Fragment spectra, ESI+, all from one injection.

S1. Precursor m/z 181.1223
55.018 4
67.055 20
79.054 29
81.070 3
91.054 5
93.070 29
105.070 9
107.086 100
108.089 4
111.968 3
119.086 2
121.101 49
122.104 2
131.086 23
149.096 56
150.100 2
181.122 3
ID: Ion formula C11H17O2+; adduct and structure open. RT = 2.9 min.
Fragment ions: 67.055 C5H7+ | 79.054 C6H7+ | 91.054 C7H7+ (loss of C4H10O2) | 93.070 C7H9+ (loss of C4H8O2) | 105.070 C8H9+ (loss of C3H8O2) | 107.086 C8H11+ (loss of C3H6O2) | 121.101 C9H13+ (loss of C2H4O2) | 131.086 C10H11+ (loss of CH6O2) | 149.096 C10H13O+ (loss of CH4O) | 181.122 C11H17O2+ precursor

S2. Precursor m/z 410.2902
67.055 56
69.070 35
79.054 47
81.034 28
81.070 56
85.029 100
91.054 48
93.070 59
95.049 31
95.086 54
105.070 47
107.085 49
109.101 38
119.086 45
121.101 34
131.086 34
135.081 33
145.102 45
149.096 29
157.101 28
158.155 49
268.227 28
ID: Ion formula C23H40NO5+; adduct and structure open. RT = 3.4 min.
Fragment ions: 67.055 C5H7+ | 69.070 C5H9+ | 79.054 C6H7+ | 81.034 C5H5O+ | 81.070 C6H9+ | 85.029 C4H5O2+ | 91.054 C7H7+ | 93.070 C7H9+ | 95.049 C6H7O+ | 95.086 C7H11+ | 105.070 C8H9+ | 107.085 C8H11+ | 109.101 C8H13+ | 119.086 C9H11+ | 121.101 C9H13+ | 131.086 C10H11+ | 135.081 C9H11O+ | 145.102 C11H13+ | 149.096 C10H13O+ | 157.101 C12H13+ | 268.227 C16H30NO2+

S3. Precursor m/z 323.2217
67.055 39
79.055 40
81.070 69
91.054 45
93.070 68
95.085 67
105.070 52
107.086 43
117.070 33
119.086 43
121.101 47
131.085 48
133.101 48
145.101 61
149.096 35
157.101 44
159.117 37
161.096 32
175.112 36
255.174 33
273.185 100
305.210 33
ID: Ion formula C19H31O4+; adduct and structure open. RT = 3.2 min.
Fragment ions: 67.055 C5H7+ | 79.055 C6H7+ | 81.070 C6H9+ | 91.054 C7H7+ | 93.070 C7H9+ | 95.085 C7H11+ | 105.070 C8H9+ | 107.086 C8H11+ | 117.070 C9H9+ | 119.086 C9H11+ | 121.101 C9H13+ | 131.085 C10H11+ | 133.101 C10H13+ | 145.101 C11H13+ | 149.096 C10H13O+ | 157.101 C12H13+ | 159.117 C12H15+ | 161.096 C11H13O+ | 175.112 C12H15O+ | 255.174 C18H23O+ (loss of CH8O3) | 273.185 C18H25O2+ (loss of CH6O2) | 305.210 C19H29O3+ (loss of H2O)

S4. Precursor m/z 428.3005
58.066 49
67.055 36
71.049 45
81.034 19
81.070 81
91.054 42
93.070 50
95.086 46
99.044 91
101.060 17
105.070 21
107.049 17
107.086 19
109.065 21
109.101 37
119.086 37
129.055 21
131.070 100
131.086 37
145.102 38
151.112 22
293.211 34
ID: Ion formula C23H42NO6+; adduct and structure open. RT = 3.2 min.
Fragment ions: 67.055 C5H7+ | 71.049 C4H7O+ | 81.034 C5H5O+ | 81.070 C6H9+ | 91.054 C7H7+ | 93.070 C7H9+ | 95.086 C7H11+ | 99.044 C5H7O2+ | 101.060 C5H9O2+ | 105.070 C8H9+ | 107.049 C7H7O+ | 107.086 C8H11+ | 109.065 C7H9O+ | 109.101 C8H13+ | 119.086 C9H11+ | 129.055 C6H9O3+ | 131.070 C6H11O3+ | 131.086 C10H11+ | 145.102 C11H13+ | 151.112 C10H15O+ | 293.211 C18H29O3+

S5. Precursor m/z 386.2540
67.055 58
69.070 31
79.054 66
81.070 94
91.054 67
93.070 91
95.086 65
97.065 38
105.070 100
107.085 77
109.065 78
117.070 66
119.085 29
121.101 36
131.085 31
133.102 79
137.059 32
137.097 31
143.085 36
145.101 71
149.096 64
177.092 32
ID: Ion formula C20H36NO6+; adduct and structure open. RT = 2.6 min.
Fragment ions: 67.055 C5H7+ | 69.070 C5H9+ | 79.054 C6H7+ | 81.070 C6H9+ | 91.054 C7H7+ | 93.070 C7H9+ | 95.086 C7H11+ | 97.065 C6H9O+ | 105.070 C8H9+ | 107.085 C8H11+ | 109.065 C7H9O+ | 117.070 C9H9+ | 119.085 C9H11+ | 121.101 C9H13+ | 131.085 C10H11+ | 133.102 C10H13+ | 137.059 C8H9O2+ | 137.097 C9H13O+ | 143.085 C11H11+ | 145.101 C11H13+ | 149.096 C10H13O+ | 177.092 C11H13O2+

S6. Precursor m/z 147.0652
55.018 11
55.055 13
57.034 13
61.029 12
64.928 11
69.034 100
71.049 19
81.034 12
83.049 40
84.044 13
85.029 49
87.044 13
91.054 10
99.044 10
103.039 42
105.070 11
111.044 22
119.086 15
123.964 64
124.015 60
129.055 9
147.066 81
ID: Ion formula C6H11O4+; adduct and structure open. RT = 2.8 min.
Fragment ions: 55.018 C3H3O+ (loss of C3H8O3) | 55.055 C4H7+ (loss of C2H4O4) | 57.034 C3H5O+ (loss of C3H6O3) | 61.029 C2H5O2+ (loss of C4H6O2) | 69.034 C4H5O+ (loss of C2H6O3) | 71.049 C4H7O+ (loss of C2H4O3) | 81.034 C5H5O+ (loss of CH6O3) | 83.049 C5H7O+ (loss of CH2O2 + H2O) | 85.029 C4H5O2+ (loss of C2H6O2) | 87.044 C4H7O2+ (loss of C2H4O2) | 99.044 C5H7O2+ (loss of CH4O2) | 103.039 C4H7O3+ (loss of C2H4O) | 111.044 C6H7O2+ (loss of 2 H2O) | 129.055 C6H9O3+ (loss of H2O) | 147.066 C6H11O4+ precursor
Chance of each structure: Isosorbide, OC1COC2C(O)COC12 as [M+H]+: 21% | 1,5-anhydro-glucitol, OCC1OCC(O)C(O)C1O as [M+H-H2O]+: 8% | Arabino-2-deoxyhexose, OCC1OC(O)CC(O)C1O as [M+H-H2O]+: 7% | 2-[(1R)-1,2-dihydroxyethyl]oxolane-3,4-diol, OCC(O)C1OCC(O)C1O as [M+H-H2O]+: 5% | 5-[(1R)-1,2-dihydroxyethyl]oxolane-2,4-diol, OCC(O)C1OC(O)CC1O as [M+H-H2O]+: 3% | not listed: 56%

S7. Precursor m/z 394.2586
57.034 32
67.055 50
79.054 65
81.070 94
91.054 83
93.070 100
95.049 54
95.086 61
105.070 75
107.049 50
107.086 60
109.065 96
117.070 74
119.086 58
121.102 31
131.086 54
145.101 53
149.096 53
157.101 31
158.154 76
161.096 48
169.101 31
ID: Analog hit: Prostaglandin E2 Ethanolamide | CCCCCC(O)C=CC1C(O)CC(=O)C1CC=CCCCC(=O)NCCO | [M+H-H2O]+ | delta +15.9949 | +O. That gives C22H36NO5+. The formula is firmer than the structure. RT = 3.2 min.
Fragment ions: 67.055 C5H7+ | 79.054 C6H7+ | 81.070 C6H9+ | 91.054 C7H7+ | 93.070 C7H9+ | 95.049 C6H7O+ | 95.086 C7H11+ | 105.070 C8H9+ | 107.049 C7H7O+ | 107.086 C8H11+ | 109.065 C7H9O+ | 117.070 C9H9+ | 119.086 C9H11+ | 121.102 C9H13+ | 131.086 C10H11+ | 145.101 C11H13+ | 149.096 C10H13O+ | 157.101 C12H13+ | 161.096 C11H13O+ | 169.101 C13H13+

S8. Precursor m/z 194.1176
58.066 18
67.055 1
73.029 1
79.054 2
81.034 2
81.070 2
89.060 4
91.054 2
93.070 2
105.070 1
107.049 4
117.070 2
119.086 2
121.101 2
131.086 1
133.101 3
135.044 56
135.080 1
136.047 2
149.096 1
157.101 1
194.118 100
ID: Ion formula C11H16NO2+; adduct and structure open. RT = 3.0 min.
Fragment ions: 58.066 C3H8N+ | 81.070 C6H9+ | 91.054 C7H7+ | 93.070 C7H9+ | 107.049 C7H7O+ (loss of C4H9NO) | 119.086 C9H11+ (loss of C2H5NO2) | 121.101 C9H13+ (loss of C2H3NO2) | 133.101 C10H13+ (loss of CH3NO2) | 135.044 C8H7O2+ (loss of C3H9N) | 194.118 C11H16NO2+ precursor
Chance of each structure for C11H16NO2 [M]+: (4-carboxyphenyl)methyl-trimethylazanium, C[N+](C)(C)Cc1ccc(C(=O)O)cc1: 30% | not listed: 70%

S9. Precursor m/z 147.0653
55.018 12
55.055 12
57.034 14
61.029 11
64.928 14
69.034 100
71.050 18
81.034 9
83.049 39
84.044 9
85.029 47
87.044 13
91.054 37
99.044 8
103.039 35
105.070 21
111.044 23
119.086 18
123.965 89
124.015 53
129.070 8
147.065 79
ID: Ion formula C6H11O4+; adduct and structure open. RT = 3.2 min.
Fragment ions: 55.018 C3H3O+ (loss of C3H8O3) | 55.055 C4H7+ (loss of C2H4O4) | 57.034 C3H5O+ (loss of C3H6O3) | 61.029 C2H5O2+ (loss of C4H6O2) | 69.034 C4H5O+ (loss of C2H6O3) | 71.050 C4H7O+ (loss of C2H4O3) | 81.034 C5H5O+ (loss of CH6O3) | 83.049 C5H7O+ (loss of CH2O2 + H2O) | 85.029 C4H5O2+ (loss of C2H6O2) | 87.044 C4H7O2+ (loss of C2H4O2) | 99.044 C5H7O2+ (loss of CH4O2) | 103.039 C4H7O3+ (loss of C2H4O) | 111.044 C6H7O2+ (loss of 2 H2O) | 147.065 C6H11O4+ precursor
Chance of each structure: Isosorbide, OC1COC2C(O)COC12 as [M+H]+: 21% | 1,5-anhydro-glucitol, OCC1OCC(O)C(O)C1O as [M+H-H2O]+: 8% | Arabino-2-deoxyhexose, OCC1OC(O)CC(O)C1O as [M+H-H2O]+: 7% | 2-[(1R)-1,2-dihydroxyethyl]oxolane-3,4-diol, OCC(O)C1OCC(O)C1O as [M+H-H2O]+: 5% | 5-[(1R)-1,2-dihydroxyethyl]oxolane-2,4-diol, OCC(O)C1OC(O)CC1O as [M+H-H2O]+: 3% | not listed: 56%

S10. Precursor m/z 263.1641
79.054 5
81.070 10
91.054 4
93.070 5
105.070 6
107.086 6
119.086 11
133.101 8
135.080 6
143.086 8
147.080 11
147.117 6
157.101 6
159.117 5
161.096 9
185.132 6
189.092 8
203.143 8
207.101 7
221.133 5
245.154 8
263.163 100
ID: Ion formula C16H23O3+; adduct and structure open. RT = 3.3 min.
Fragment ions: 79.054 C6H7+ | 81.070 C6H9+ | 91.054 C7H7+ | 93.070 C7H9+ | 105.070 C8H9+ | 107.086 C8H11+ | 119.086 C9H11+ | 133.101 C10H13+ | 135.080 C9H11O+ | 143.086 C11H11+ | 147.080 C10H11O+ | 147.117 C11H15+ | 157.101 C12H13+ | 159.117 C12H15+ | 161.096 C11H13O+ | 185.132 C14H17+ (loss of C2H6O3) | 189.092 C12H13O2+ (loss of C4H10O) | 203.143 C14H19O+ (loss of C2H4O2) | 207.101 C12H15O3+ (loss of C4H8) | 245.154 C16H21O2+ (loss of H2O) | 263.163 C16H23O3+ precursor

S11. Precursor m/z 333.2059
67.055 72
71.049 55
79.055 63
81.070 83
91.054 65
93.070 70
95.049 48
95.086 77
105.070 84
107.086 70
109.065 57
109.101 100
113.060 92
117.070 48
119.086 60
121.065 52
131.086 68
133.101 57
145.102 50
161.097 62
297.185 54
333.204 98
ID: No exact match. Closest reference: FA 18:4;O ([M+H-H2O]+ 275.2006), shifted by +58.0055 (+C2H2O2). Ion formula C20H29O4+. The formula is firmer than the structure. RT = 3.1 min.
Fragment ions: 67.055 C5H7+ | 79.055 C6H7+ | 81.070 C6H9+ | 91.054 C7H7+ | 93.070 C7H9+ | 95.049 C6H7O+ | 95.086 C7H11+ | 105.070 C8H9+ | 107.086 C8H11+ | 109.065 C7H9O+ | 109.101 C8H13+ | 113.060 C6H9O2+ | 117.070 C9H9+ | 119.086 C9H11+ | 121.065 C8H9O+ | 131.086 C10H11+ | 133.101 C10H13+ | 145.102 C11H13+ | 333.204 C20H29O4+ precursor

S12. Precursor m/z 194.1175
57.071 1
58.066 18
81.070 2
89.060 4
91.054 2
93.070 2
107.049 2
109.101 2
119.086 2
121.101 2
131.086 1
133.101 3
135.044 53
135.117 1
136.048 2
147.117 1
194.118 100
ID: Ion formula C11H16NO2+; adduct and structure open. RT = 3.4 min.
Fragment ions: 58.066 C3H8N+ | 93.070 C7H9+ | 107.049 C7H7O+ (loss of C4H9NO) | 133.101 C10H13+ (loss of CH3NO2) | 135.044 C8H7O2+ (loss of C3H9N) | 194.118 C11H16NO2+ precursor
Chance of each structure for C11H16NO2 [M]+: (4-carboxyphenyl)methyl-trimethylazanium, C[N+](C)(C)Cc1ccc(C(=O)O)cc1: 30% | not listed: 70%

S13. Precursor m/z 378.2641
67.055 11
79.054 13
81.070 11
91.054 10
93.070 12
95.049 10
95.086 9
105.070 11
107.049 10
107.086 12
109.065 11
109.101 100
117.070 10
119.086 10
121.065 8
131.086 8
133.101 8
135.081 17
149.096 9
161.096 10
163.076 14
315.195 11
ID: Ion formula C22H36NO4+; adduct and structure open. RT = 3.2 min.
Fragment ions: 67.055 C5H7+ | 79.054 C6H7+ | 81.070 C6H9+ | 91.054 C7H7+ | 93.070 C7H9+ | 95.049 C6H7O+ | 95.086 C7H11+ | 105.070 C8H9+ | 107.049 C7H7O+ | 107.086 C8H11+ | 109.065 C7H9O+ | 109.101 C8H13+ | 117.070 C9H9+ | 119.086 C9H11+ | 121.065 C8H9O+ | 131.086 C10H11+ | 133.101 C10H13+ | 135.081 C9H11O+ | 149.096 C10H13O+ | 161.096 C11H13O+ | 163.076 C10H11O2+ | 315.195 C20H27O3+ (loss of C2H9NO)

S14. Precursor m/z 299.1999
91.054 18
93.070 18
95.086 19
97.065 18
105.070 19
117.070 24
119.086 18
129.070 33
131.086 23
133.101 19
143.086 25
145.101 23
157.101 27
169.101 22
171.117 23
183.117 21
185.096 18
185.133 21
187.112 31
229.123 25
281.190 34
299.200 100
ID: Ion formula C20H27O2+; adduct and structure open. RT = 3.1 min.
Fragment ions: 91.054 C7H7+ | 93.070 C7H9+ | 95.086 C7H11+ | 97.065 C6H9O+ | 105.070 C8H9+ | 117.070 C9H9+ | 119.086 C9H11+ | 129.070 C10H9+ | 131.086 C10H11+ | 133.101 C10H13+ | 143.086 C11H11+ | 145.101 C11H13+ | 157.101 C12H13+ | 169.101 C13H13+ | 171.117 C13H15+ | 183.117 C14H15+ | 185.096 C13H13O+ | 185.133 C14H17+ | 187.112 C13H15O+ | 229.123 C15H17O2+ (loss of C5H10) | 281.190 C20H25O+ (loss of H2O) | 299.200 C20H27O2+ precursor

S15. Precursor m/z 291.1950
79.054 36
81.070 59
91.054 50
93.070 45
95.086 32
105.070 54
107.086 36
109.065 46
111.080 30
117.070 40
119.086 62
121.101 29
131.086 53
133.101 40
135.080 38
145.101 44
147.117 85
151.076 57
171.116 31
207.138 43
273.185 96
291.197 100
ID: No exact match. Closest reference: FA 18:4+1O, CCC=CCC1C(=O)C=CC1CCCCCCCC(=O)O ([M+H-H2O]+ 275.2006), shifted by +15.9949 (+O). That gives C18H27O3+. The formula is firmer than the structure. RT = 3.3 min.
Fragment ions: 79.054 C6H7+ | 81.070 C6H9+ | 91.054 C7H7+ | 93.070 C7H9+ | 95.086 C7H11+ | 105.070 C8H9+ | 107.086 C8H11+ | 109.065 C7H9O+ | 111.080 C7H11O+ | 117.070 C9H9+ | 119.086 C9H11+ | 121.101 C9H13+ | 131.086 C10H11+ | 133.101 C10H13+ | 135.080 C9H11O+ | 145.101 C11H13+ | 147.117 C11H15+ | 151.076 C9H11O2+ | 171.116 C13H15+ | 207.138 C13H19O2+ (loss of C5H8O) | 273.185 C18H25O2+ (loss of H2O) | 291.197 C18H27O3+ precursor

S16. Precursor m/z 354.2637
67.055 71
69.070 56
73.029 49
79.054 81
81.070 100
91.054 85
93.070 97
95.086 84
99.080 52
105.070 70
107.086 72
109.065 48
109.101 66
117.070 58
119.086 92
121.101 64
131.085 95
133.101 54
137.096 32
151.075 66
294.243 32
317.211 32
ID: Ion formula C20H36NO4+; adduct and structure open. RT = 3.2 min.
Fragment ions: 67.055 C5H7+ | 69.070 C5H9+ | 73.029 C3H5O2+ | 79.054 C6H7+ | 81.070 C6H9+ | 91.054 C7H7+ | 93.070 C7H9+ | 95.086 C7H11+ | 99.080 C6H11O+ | 105.070 C8H9+ | 107.086 C8H11+ | 109.065 C7H9O+ | 109.101 C8H13+ | 117.070 C9H9+ | 119.086 C9H11+ | 121.101 C9H13+ | 131.085 C10H11+ | 133.101 C10H13+ | 137.096 C9H13O+ | 151.075 C9H11O2+ | 294.243 C18H32NO2+ (loss of C2H4O2)

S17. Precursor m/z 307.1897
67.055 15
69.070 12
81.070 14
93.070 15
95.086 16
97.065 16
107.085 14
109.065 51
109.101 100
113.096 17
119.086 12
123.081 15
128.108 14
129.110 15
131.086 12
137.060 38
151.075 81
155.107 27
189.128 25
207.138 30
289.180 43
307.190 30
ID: Ion formula C18H27O4+; adduct and structure open. RT = 2.9 min.
Fragment ions: 67.055 C5H7+ | 69.070 C5H9+ | 81.070 C6H9+ | 93.070 C7H9+ | 95.086 C7H11+ | 97.065 C6H9O+ | 107.085 C8H11+ | 109.065 C7H9O+ | 109.101 C8H13+ | 113.096 C7H13O+ | 119.086 C9H11+ | 123.081 C8H11O+ | 131.086 C10H11+ | 137.060 C8H9O2+ | 151.075 C9H11O2+ | 155.107 C9H15O2+ | 189.128 C13H17O+ | 207.138 C13H19O2+ | 289.180 C18H25O3+ (loss of H2O) | 307.190 C18H27O4+ precursor

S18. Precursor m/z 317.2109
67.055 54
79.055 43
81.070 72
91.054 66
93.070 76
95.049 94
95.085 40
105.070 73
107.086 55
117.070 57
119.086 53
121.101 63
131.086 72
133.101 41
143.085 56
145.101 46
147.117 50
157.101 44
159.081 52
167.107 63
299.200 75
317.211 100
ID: C20H29O3+; most likely C20H28O3 as [M+H]+. No structure assigned. RT = 3.4 min.
Fragment ions: 67.055 C5H7+ | 79.055 C6H7+ | 81.070 C6H9+ | 91.054 C7H7+ | 93.070 C7H9+ | 95.049 C6H7O+ | 95.085 C7H11+ | 105.070 C8H9+ | 107.086 C8H11+ | 117.070 C9H9+ | 119.086 C9H11+ | 121.101 C9H13+ | 131.086 C10H11+ | 133.101 C10H13+ | 143.085 C11H11+ | 145.101 C11H13+ | 147.117 C11H15+ | 157.101 C12H13+ | 159.081 C11H11O+ | 167.107 C10H15O2+ | 299.200 C20H27O2+ (loss of H2O) | 317.211 C20H29O3+ precursor
Chance of each structure for C20H28O3 [M+H]+: CC(C)c1ccc2c(c1)C(O)CC1C(C)(C(=O)O)CCCC21C: 7% | not listed: 93%

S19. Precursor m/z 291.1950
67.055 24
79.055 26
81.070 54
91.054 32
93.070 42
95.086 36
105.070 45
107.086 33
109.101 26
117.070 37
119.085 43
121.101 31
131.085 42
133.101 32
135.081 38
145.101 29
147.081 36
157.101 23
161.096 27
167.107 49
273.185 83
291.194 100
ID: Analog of FA 18:4;O; mass difference -2.0157, -H2. Formula C18H26O3, [M+H]+. Reads as two fewer hydrogens (one more ring or double bond). Treat the relationship as a lead only. RT = 3.0 min.
Fragment ions: 67.055 C5H7+ | 79.055 C6H7+ | 81.070 C6H9+ | 91.054 C7H7+ | 93.070 C7H9+ | 95.086 C7H11+ | 105.070 C8H9+ | 107.086 C8H11+ | 109.101 C8H13+ | 117.070 C9H9+ | 119.085 C9H11+ | 121.101 C9H13+ | 131.085 C10H11+ | 133.101 C10H13+ | 135.081 C9H11O+ | 145.101 C11H13+ | 147.081 C10H11O+ | 157.101 C12H13+ | 161.096 C11H13O+ | 167.107 C10H15O2+ | 273.185 C18H25O2+ (loss of H2O) | 291.194 C18H27O3+ precursor

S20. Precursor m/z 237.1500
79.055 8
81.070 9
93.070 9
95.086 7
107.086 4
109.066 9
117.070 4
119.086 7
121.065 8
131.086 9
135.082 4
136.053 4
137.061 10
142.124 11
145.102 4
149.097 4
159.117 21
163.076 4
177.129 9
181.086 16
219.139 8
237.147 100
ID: Ion formula C14H21O3+; adduct and structure open. RT = 2.9 min.
Fragment ions: 79.055 C6H7+ | 81.070 C6H9+ | 93.070 C7H9+ | 95.086 C7H11+ | 107.086 C8H11+ | 109.066 C7H9O+ | 117.070 C9H9+ | 119.086 C9H11+ | 121.065 C8H9O+ | 131.086 C10H11+ | 137.061 C8H9O2+ | 145.102 C11H13+ (loss of C3H8O3) | 149.097 C10H13O+ (loss of C4H8O2) | 159.117 C12H15+ (loss of C2H6O3) | 163.076 C10H11O2+ (loss of C4H10O) | 181.086 C10H13O3+ (loss of C4H8) | 219.139 C14H19O2+ (loss of H2O) | 237.147 C14H21O3+ precursor

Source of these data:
Source given for the study: environmental samples
Acquired on: Q Exactive
Preparation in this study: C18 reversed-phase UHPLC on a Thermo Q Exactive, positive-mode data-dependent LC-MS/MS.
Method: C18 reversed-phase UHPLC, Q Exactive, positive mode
Data set: EMP 500 Metabolomics
Tags: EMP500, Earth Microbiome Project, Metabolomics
